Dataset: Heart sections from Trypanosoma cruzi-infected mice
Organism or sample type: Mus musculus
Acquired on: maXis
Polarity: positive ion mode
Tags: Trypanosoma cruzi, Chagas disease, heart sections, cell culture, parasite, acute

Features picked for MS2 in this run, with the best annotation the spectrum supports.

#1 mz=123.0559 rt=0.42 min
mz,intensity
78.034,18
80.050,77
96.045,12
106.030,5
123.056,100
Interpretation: [M+H]+ of C6H6N2O: Nicotinamide, NC(=O)c1cccnc1. Likely class: Pyridines and derivatives.
Chance of each structure for C6H6N2O [M+H]+: 0.90 Nicotinamide, NC(=O)c1cccnc1; 0.10 other
Peak formulas, by exact mass: 78.034 = C5H4N+ loss of CH3NO; 80.050 = C5H6N+ loss of HNCO; 96.045 = C5H6NO+ loss of HCN; 123.056 = C6H7N2O+ (precursor)

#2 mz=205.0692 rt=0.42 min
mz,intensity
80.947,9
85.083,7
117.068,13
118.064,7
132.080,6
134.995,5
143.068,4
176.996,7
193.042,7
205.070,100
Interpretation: Unknown.

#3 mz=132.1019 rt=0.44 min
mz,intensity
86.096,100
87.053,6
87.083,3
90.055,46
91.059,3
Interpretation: Likely formula C6H13NO2 ([M+H]+, ion C6H14NO2+). Likely class: Carboxylic acids and derivatives.
Chance of each structure for C6H13NO2 [M+H]+: 0.29 Leucine, CC(C)CC(N)C(=O)O; 0.06 Isoleucine, CCC(C)C(N)C(=O)O; 0.65 other
Peak formulas, by exact mass: 86.096 = C5H12N+ loss of CH2O2; 90.055 = C3H8NO2+ loss of C3H6

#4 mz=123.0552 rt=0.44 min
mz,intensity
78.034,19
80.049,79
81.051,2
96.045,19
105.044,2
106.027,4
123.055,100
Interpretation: The ion is C6H7N2O+. Likely class: Pyridines and derivatives.
Peak formulas, by exact mass: 78.034 = C5H4N+ loss of CH3NO; 80.049 = C5H6N+ loss of HNCO; 96.045 = C5H6NO+ loss of HCN; 123.055 = C6H7N2O+ (precursor)

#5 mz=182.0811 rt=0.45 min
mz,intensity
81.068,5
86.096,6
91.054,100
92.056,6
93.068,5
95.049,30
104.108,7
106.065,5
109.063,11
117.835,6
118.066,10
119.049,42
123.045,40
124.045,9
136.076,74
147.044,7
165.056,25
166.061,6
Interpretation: [M+H]+ of Tyrosine (C9H11NO3); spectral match. NC(Cc1ccc(O)cc1)C(=O)O.
Peak formulas, by exact mass: 91.054 = C7H7+ benzyl/tropylium; 95.049 = C6H7O+ (piece *c1ccc(O)cc1); 118.066 = C8H8N+ loss of CH2O2 + H2O; 119.049 = C8H7O+ loss of CH5NO2; 136.076 = C8H10NO+ tyrosine immonium; 147.044 = C9H7O2+ loss of H2O + NH3

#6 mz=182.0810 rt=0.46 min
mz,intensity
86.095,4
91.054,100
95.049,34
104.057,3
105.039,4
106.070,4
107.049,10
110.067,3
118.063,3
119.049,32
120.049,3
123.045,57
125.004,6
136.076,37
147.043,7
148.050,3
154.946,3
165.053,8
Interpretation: Tyrosine, C9H11NO3, [M+H]+, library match (level 2). SMILES c1cc(O)ccc1CC(N)C(=O)O.
Peak formulas, by exact mass: 91.054 = C7H7+ benzyl/tropylium; 95.049 = C6H7O+ (piece *c1ccc(O)cc1); 107.049 = C7H7O+ hydroxybenzyl; 119.049 = C8H7O+ loss of CH5NO2; 123.045 = C7H7O2+ loss of C2H5NO; 136.076 = C8H10NO+ tyrosine immonium; 147.043 = C9H7O2+ loss of H2O + NH3; 165.053 = C9H9O3+ loss of NH3

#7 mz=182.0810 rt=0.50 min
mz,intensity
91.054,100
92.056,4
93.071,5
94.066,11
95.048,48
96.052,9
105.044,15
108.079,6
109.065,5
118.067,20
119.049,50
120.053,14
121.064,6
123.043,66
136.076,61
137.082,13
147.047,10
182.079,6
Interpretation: Level 2: Tyrosine | C9H11NO3 | [M+H]+ | NC(Cc1ccc(O)cc1)C(=O)O.
Peak formulas, by exact mass: 91.054 = C7H7+ benzyl/tropylium; 94.066 = C6H8N+ loss of C3H4O3; 95.048 = C6H7O+ (piece *c1ccc(O)cc1); 109.065 = C7H9O+ (piece *Cc1ccc(O)cc1); 119.049 = C8H7O+ loss of CH5NO2; 121.064 = C8H9O+ loss of CH3NO2; 136.076 = C8H10NO+ tyrosine immonium

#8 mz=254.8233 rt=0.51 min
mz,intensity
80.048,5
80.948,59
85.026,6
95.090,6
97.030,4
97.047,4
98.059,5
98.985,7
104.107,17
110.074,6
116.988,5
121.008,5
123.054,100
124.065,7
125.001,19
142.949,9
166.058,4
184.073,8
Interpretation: Not annotated.

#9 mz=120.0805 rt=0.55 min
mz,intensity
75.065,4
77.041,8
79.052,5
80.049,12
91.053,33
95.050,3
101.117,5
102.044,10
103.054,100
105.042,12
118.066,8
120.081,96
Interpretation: The ion is C8H10N+.
Peak formulas, by exact mass: 80.049 = C5H6N+ loss of C3H4; 91.053 = C7H7+ loss of CH3N; 103.054 = C8H7+ loss of NH3; 120.081 = C8H10N+ (precursor)

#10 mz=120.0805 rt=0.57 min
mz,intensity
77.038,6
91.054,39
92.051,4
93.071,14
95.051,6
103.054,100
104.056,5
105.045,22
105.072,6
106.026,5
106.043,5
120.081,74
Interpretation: The ion is C8H10N+.
Peak formulas, by exact mass: 77.038 = C6H5+ loss of C2H5N; 91.054 = C7H7+ loss of CH3N; 92.051 = C6H6N+ loss of C2H4; 93.071 = C7H9+ loss of HCN; 103.054 = C8H7+ loss of NH3; 120.081 = C8H10N+ (precursor)

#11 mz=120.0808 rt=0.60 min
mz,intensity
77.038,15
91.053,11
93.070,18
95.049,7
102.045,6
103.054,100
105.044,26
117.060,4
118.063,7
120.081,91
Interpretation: The ion is C8H10N+.
Peak formulas, by exact mass: 77.038 = C6H5+ loss of C2H5N; 91.053 = C7H7+ loss of CH3N; 93.070 = C7H9+ loss of HCN; 103.054 = C8H7+ loss of NH3; 120.081 = C8H10N+ (precursor)

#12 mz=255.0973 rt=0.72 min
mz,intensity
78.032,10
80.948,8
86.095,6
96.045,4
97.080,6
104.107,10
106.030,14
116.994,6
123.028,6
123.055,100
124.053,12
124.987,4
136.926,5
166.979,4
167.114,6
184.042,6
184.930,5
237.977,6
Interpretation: The ion is C11H15N2O5+.
Peak formulas, by exact mass: 96.045 = C5H6NO+; 116.994 = C2HN2O4+; 123.028 = C3H7O5+; 123.055 = C6H7N2O+

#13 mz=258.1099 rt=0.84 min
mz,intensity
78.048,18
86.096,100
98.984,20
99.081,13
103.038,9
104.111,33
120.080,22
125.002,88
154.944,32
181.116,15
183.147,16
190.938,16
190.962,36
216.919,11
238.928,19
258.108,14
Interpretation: The ion is C8H21NO6P+.
Peak formulas, by exact mass: 86.096 = C5H12N+; 98.984 = H4O4P+; 99.081 = C6H11O+; 120.080 = C8H10N+; 258.108 = C8H21NO6P+ (precursor)

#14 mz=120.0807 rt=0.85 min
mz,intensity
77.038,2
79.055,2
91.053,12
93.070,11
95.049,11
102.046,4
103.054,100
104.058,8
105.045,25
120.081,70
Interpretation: The ion is C8H10N+.
Peak formulas, by exact mass: 91.053 = C7H7+ loss of CH3N; 93.070 = C7H9+ loss of HCN; 103.054 = C8H7+ loss of NH3; 120.081 = C8H10N+ (precursor)

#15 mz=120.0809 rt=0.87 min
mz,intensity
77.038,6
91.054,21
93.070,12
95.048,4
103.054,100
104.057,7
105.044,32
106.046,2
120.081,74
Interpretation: The ion is C8H10N+.
Peak formulas, by exact mass: 77.038 = C6H5+ loss of C2H5N; 91.054 = C7H7+ loss of CH3N; 93.070 = C7H9+ loss of HCN; 103.054 = C8H7+ loss of NH3; 120.081 = C8H10N+ (precursor)

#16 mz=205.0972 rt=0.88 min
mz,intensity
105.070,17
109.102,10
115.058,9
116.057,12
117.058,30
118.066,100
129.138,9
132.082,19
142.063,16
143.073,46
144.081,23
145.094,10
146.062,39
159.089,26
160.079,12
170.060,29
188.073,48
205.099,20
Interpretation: Likely formula C11H12N2O2 ([M+H]+, ion C11H13N2O2+).
Peak formulas, by exact mass: 105.070 = C8H9+; 109.102 = C8H13+ loss of C3N2O2; 117.058 = C8H7N+•; 118.066 = C8H8N+ loss of C3H5NO2; 132.082 = C9H10N+ loss of C2H3NO2; 143.073 = C10H9N+•; 144.081 = C10H10N+ loss of CH3NO2; 170.060 = C11H8NO+ loss of H2O + NH3; 205.099 = C11H13N2O2+ (precursor)

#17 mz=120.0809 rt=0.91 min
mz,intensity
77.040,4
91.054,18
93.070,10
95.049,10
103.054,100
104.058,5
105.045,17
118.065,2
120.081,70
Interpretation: The ion is C8H10N+.
Peak formulas, by exact mass: 77.040 = C6H5+ loss of C2H5N; 91.054 = C7H7+ loss of CH3N; 93.070 = C7H9+ loss of HCN; 103.054 = C8H7+ loss of NH3; 120.081 = C8H10N+ (precursor)

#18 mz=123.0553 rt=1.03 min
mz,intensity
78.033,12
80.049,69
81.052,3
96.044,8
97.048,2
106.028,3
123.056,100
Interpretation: [M+H]+ of C6H6N2O: Nicotinamide, NC(=O)c1cccnc1. Likely class: Pyridines and derivatives.
Chance of each structure for C6H6N2O [M+H]+: 0.90 Nicotinamide, NC(=O)c1cccnc1; 0.10 other
Peak formulas, by exact mass: 78.033 = C5H4N+ loss of CH3NO; 80.049 = C5H6N+ loss of HNCO; 96.044 = C5H6NO+ loss of HCN; 106.028 = C6H4NO+ loss of NH3; 123.056 = C6H7N2O+ (precursor)

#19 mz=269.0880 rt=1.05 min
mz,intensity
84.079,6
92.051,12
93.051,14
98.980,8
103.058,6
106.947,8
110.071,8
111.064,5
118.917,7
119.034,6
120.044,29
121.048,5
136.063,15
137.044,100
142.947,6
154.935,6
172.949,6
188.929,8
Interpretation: Likely formula C10H12N4O5 ([M+H]+, ion C10H13N4O5+).
Chance of each structure for C10H12N4O5 [M+H]+: 0.28 Allopurinol riboside, OCC1OC(n2ncc3c(O)ncnc32)C(O)C1O; 0.72 other
Peak formulas, by exact mass: 92.051 = C6H6N+; 110.071 = C5H8N3+; 119.034 = C4H7O4+; 120.044 = C7H6NO+; 136.063 = C7H8N2O+•; 137.044 = C4H9O5+

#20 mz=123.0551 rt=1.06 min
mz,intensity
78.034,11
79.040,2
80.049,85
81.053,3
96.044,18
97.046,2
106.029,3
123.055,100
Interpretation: [M+H]+ of C6H6N2O: Nicotinamide, NC(=O)c1cccnc1. Likely class: Pyridines and derivatives.
Chance of each structure for C6H6N2O [M+H]+: 0.91 Nicotinamide, NC(=O)c1cccnc1; 0.09 other
Peak formulas, by exact mass: 78.034 = C5H4N+ loss of CH3NO; 80.049 = C5H6N+ loss of HNCO; 96.044 = C5H6NO+ loss of HCN; 123.055 = C6H7N2O+ (precursor)
